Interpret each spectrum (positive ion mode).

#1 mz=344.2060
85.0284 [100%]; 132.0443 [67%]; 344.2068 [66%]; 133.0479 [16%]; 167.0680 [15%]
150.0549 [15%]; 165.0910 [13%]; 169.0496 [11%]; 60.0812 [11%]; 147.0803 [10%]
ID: Fragments are those of a acylcarnitine. Mass fits CAR 10:2;O2, C17H29NO6, as [M+H]+. The places of the oxygens and of any double bond are not determined. RT 1.0 min.

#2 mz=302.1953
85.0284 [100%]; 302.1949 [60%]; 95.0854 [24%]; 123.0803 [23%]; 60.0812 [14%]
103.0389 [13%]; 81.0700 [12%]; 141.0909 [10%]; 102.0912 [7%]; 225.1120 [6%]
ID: Assigned ions: 123.0803 C8H11O+, 95.0854 C7H11+, 85.0284 C4H5O2+, 60.0812 C3H10N+. Level 3: CAR 8:1;O | C15H27NO5 | [M+H]+. RT 0.8 min.

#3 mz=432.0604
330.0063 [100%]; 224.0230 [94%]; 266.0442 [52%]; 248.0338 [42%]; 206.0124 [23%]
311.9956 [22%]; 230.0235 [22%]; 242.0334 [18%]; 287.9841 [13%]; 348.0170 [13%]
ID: Not annotated. RT 1.0 min.

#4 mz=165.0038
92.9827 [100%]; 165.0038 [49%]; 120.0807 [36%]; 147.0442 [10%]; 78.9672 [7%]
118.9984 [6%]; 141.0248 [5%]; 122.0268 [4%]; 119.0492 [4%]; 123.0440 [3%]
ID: Not annotated. RT 0.9 min.

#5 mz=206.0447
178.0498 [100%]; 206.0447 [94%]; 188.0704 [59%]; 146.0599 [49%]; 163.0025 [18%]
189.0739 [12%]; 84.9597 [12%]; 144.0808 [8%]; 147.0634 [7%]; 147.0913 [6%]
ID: C10H8NO4+; most likely C10H7NO4 as [M+H]+. No structure assigned. (p = 0.97). RT 1.1 min.
Ranked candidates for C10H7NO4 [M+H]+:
xanthurenic acid, O=C(O)c1cc(O)c2cccc(O)c2n1, p=22%
6-hydroxykynurenic acid, O=C(O)c1cc(=O)c2cc(O)ccc2[nH]1, p=4%
none of these, p=74%

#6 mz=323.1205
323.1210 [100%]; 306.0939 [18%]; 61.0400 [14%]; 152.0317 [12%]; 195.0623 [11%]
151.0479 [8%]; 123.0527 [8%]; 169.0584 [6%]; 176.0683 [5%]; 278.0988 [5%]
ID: Peaks explained: 306.0939 C13H17NNaO6+, 195.0623 C8H12NaO4+, 152.0317 C5H7NNaO3+, 151.0479 C5H8N2NaO2+. C13H20N2NaO6+; most likely C13H20N2O6 as [M+Na]+. No structure assigned. Class: Carboxylic acids and derivatives. (p = 0.92). RT 0.9 min.

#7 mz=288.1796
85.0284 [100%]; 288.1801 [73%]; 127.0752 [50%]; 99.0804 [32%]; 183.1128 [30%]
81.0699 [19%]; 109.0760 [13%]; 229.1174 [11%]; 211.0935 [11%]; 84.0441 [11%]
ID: Fragments: 127.0752 C7H11O2+, 99.0804 C6H11O+, 85.0284 C4H5O2+, 84.0441 C4H6NO+, 81.0699 C6H9+. Lipid: CAR 7:1;O (C14H25NO5, [M+H]+). RT 0.8 min.

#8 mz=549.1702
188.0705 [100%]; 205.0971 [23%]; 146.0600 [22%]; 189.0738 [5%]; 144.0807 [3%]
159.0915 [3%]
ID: No annotation. RT 0.9 min.

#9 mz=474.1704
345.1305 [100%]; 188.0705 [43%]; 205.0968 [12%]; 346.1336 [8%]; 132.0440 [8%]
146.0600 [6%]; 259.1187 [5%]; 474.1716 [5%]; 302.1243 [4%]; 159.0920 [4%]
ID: No annotation. RT 1.0 min.

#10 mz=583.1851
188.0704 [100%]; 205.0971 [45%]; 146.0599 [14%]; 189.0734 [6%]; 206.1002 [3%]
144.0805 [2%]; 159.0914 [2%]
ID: Unknown. RT 0.9 min.

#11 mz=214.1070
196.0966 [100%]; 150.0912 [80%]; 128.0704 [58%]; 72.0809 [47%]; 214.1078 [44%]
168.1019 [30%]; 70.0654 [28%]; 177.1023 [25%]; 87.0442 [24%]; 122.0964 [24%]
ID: Main product ions: 196.0966 C10H14NO3+, 150.0912 C9H12NO+, 128.0704 C6H10NO2+, 72.0809 C4H10N+. C10H16NO4+; most likely C10H15NO4 as [M+H]+. No structure assigned. (p = 0.73). RT 0.8 min.

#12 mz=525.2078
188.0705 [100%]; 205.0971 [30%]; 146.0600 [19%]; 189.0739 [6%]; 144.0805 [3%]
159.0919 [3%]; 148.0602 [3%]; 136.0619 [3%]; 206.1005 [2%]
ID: No confident match or formula. RT 1.0 min.

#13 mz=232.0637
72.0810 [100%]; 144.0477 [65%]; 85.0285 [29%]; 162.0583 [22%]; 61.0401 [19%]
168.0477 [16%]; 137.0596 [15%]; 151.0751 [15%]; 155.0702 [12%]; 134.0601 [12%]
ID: Fragments: 162.0583 C6H12NO2S+, 144.0477 C6H10NOS+, 85.0285 C4H5O2+, 72.0810 C4H10N+. Composition C9H14NO4S+; not identified further. (p = 0.93). RT 1.1 min.
Ranked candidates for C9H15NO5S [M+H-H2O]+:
CC(=O)NC(CSCC(C)C(=O)O)C(=O)O, p=7%
CC(=O)NC(CSCCCC(=O)O)C(=O)O (in silico), p=3%
none of these, p=90%

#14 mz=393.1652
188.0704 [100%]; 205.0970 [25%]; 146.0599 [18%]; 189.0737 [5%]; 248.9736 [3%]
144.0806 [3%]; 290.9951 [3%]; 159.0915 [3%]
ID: No confident match or formula. RT 0.9 min.

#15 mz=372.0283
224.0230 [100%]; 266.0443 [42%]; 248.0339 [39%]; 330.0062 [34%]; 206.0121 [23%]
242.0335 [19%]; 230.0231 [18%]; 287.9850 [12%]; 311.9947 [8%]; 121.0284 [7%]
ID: Not annotated. RT 1.0 min.

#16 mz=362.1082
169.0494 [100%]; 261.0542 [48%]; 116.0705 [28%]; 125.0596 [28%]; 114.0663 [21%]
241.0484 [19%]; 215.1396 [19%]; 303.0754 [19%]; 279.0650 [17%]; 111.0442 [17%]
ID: Assigned ions: 169.0494 C8H9O4+, 125.0596 C7H9O2+, 111.0442 C6H7O2+. Composition C14H20NO10+; not identified further. (p = 0.99). RT 1.0 min.

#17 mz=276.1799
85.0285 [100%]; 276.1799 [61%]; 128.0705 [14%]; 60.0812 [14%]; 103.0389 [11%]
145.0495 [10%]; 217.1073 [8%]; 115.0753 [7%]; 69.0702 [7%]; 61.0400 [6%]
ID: Peaks explained: 128.0705 C6H10NO2+, 85.0285 C4H5O2+, 60.0812 C3H10N+. acylcarnitine; CAR 6:0;O; C13H25NO5; [M+H]+. Only the carbons, unsaturation and extra oxygens of the chain are known. RT 1.1 min.

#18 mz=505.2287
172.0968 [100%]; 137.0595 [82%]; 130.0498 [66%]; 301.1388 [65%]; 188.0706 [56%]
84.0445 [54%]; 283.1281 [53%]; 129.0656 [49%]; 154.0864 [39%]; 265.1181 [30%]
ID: Peaks explained: 172.0968 C8H14NO3+, 137.0595 C8H9O2+, 130.0498 C5H8NO3+. C24H33N4O8+; most likely C24H32N4O8 as [M+H]+. No structure assigned. Class: Carboxylic acids and derivatives. (p = 0.96). RT 0.9 min.

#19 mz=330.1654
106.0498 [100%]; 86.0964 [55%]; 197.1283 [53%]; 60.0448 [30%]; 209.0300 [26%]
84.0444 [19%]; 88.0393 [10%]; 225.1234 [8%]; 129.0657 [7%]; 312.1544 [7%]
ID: Fragment formulas: 106.0498 C3H8NO3+, 86.0964 C5H12N+. Composition C14H24N3O6+; not identified further. (p = 1.00). RT 1.1 min.
Ranked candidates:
Glu-Leu-Ser, CC(C)CC(NC(=O)C(N)CCC(=O)O)C(=O)NC(CO)C(=O)O as [M+H-H2O]+, p=12%
CC(C)CC(NC(=O)C1CCC(=O)N1)C(=O)NC(CO)C(=O)O as [M+H]+ (in silico), p=7%
Glu-Ile-Ser, CCC(C)C(NC(=O)C(N)CCC(=O)O)C(=O)NC(CO)C(=O)O as [M+H-H2O]+, p=4%
none of these, p=77%

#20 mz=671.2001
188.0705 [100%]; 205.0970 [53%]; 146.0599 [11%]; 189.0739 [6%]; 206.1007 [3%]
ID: Unknown. RT 0.9 min.

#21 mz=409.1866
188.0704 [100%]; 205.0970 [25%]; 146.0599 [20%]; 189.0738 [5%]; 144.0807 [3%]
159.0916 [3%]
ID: Fragment formulas: 205.0970 C11H13N2O2+, 188.0704 C11H10NO2+, 146.0599 C9H8NO+. Composition C22H25N4O4+; not identified further. Class: Indoles and derivatives. (p = 0.99). RT 0.9 min.
Ranked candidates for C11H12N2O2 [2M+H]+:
Tryptophan, NC(Cc1c[nH]c2ccccc12)C(=O)O, p=30%
none of these, p=70%

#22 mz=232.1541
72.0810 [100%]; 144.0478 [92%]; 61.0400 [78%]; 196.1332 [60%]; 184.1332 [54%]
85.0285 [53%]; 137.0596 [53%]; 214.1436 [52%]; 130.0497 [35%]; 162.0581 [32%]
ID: Fragment formulas: 196.1332 C11H18NO2+, 72.0810 C4H10N+. Composition C11H22NO4+; not identified further. (p = 0.90). RT 1.1 min.

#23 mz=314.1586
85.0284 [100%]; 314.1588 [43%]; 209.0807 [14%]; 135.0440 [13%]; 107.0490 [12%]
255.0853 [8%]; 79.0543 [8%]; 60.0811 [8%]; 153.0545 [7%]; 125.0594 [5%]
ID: Assigned ions: 209.0807 C11H13O4+, 85.0284 C4H5O2+. Composition C15H24NO6+; not identified further. Class: Fatty Acyls. (p = 1.00). RT 1.0 min.

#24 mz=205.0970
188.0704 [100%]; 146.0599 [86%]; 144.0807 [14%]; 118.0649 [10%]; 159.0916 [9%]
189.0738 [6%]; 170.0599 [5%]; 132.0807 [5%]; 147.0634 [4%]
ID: Neutral losses: H3N (ammonia) to 188.0704, CH2O2 (formic acid (or H2O + CO)) to 159.0916. Marker ions: 159.0916 tryptophan immonium. C11H12N2O2, seen as [M+H]+. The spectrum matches Tryptophan, NC(Cc1c[nH]c2ccccc12)C(=O)O (MSI level 2). Ambiguous: O=C(O)CNCc1c[nH]c2ccccc12 fits too. Compound class: Organoheterocyclic compounds > Indoles and derivatives. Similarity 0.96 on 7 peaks. RT 0.8 min.

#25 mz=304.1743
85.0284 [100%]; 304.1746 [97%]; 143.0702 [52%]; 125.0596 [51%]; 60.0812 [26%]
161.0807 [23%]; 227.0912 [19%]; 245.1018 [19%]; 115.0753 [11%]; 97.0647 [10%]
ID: Fragments: 143.0702 C7H11O3+, 125.0596 C7H9O2+, 85.0284 C4H5O2+. Fragments are those of a acylcarnitine. Mass fits CAR 7:1;O2, C14H25NO6, as [M+H]+. RT 0.9 min.

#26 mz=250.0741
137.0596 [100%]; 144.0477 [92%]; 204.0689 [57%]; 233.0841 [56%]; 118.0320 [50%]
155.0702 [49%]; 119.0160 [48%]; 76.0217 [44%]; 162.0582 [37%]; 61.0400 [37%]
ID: Assigned ions: 144.0477 C6H10NOS+, 137.0596 C8H9O2+. C9H16NO5S+; most likely C9H15NO5S as [M+H]+. No structure assigned. Class: Carboxylic acids and derivatives. (p = 0.98). RT 1.0 min.
Ranked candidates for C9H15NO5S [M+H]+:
CC(=O)NC(CSCC(C)C(=O)O)C(=O)O, p=16%
3-[(2R)-2-acetamido-2-carboxyethyl]sulfanylbutanoic acid, CC(=O)NC(CSC(C)CC(=O)O)C(=O)O, p=10%
none of these, p=74%

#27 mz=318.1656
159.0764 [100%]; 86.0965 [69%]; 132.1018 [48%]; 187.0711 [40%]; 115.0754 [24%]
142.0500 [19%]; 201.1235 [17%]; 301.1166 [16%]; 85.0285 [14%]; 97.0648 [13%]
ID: Fragments: 187.0711 C7H11N2O4+, 159.0764 C6H11N2O3+, 142.0500 C6H8NO3+, 132.1018 C6H14NO2+, 115.0754 C6H11O2+, 86.0965 C5H12N+. C13H24N3O6+; most likely C13H23N3O6 as [M+H]+. No structure assigned. (p = 0.95). RT 0.8 min.

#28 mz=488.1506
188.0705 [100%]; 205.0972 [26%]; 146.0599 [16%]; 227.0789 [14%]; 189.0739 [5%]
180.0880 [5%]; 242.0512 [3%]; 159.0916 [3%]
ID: Unassigned. RT 0.9 min.

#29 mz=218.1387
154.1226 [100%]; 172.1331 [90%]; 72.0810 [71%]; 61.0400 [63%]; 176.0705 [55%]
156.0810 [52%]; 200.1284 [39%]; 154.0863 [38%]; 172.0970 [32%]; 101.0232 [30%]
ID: Peaks explained: 200.1284 C10H18NO3+, 172.1331 C9H18NO2+, 154.1226 C9H16NO+, 72.0810 C4H10N+. Composition C10H20NO4+; not identified further. Class: Carboxylic acids and derivatives. (p = 1.00). RT 1.1 min.

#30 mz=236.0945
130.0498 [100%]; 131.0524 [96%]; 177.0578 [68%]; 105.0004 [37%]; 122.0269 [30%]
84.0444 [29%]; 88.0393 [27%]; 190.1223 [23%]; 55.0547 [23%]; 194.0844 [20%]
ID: C9H18NO4S+; most likely C9H17NO4S as [M+H]+. No structure assigned. Class: Carboxylic acids and derivatives. (p = 0.99). RT 0.9 min.
Ranked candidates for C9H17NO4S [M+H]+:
2-acetamido-3-(4-hydroxybutan-2-ylsulfanyl)propanoic acid, CC(=O)NC(CSC(C)CCO)C(=O)O, p=12%
CC(=O)NC(CSCC(C)CO)C(=O)O, p=5%
none of these, p=83%

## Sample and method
Species: Homo sapiens
MS platform: Q Exactive
Clinical group: no diabetes, overweight
Material: urine
Method: C18 RP-UHPLC, positive mode, Q Exactive
Data set: IIN - Seed Urine Data
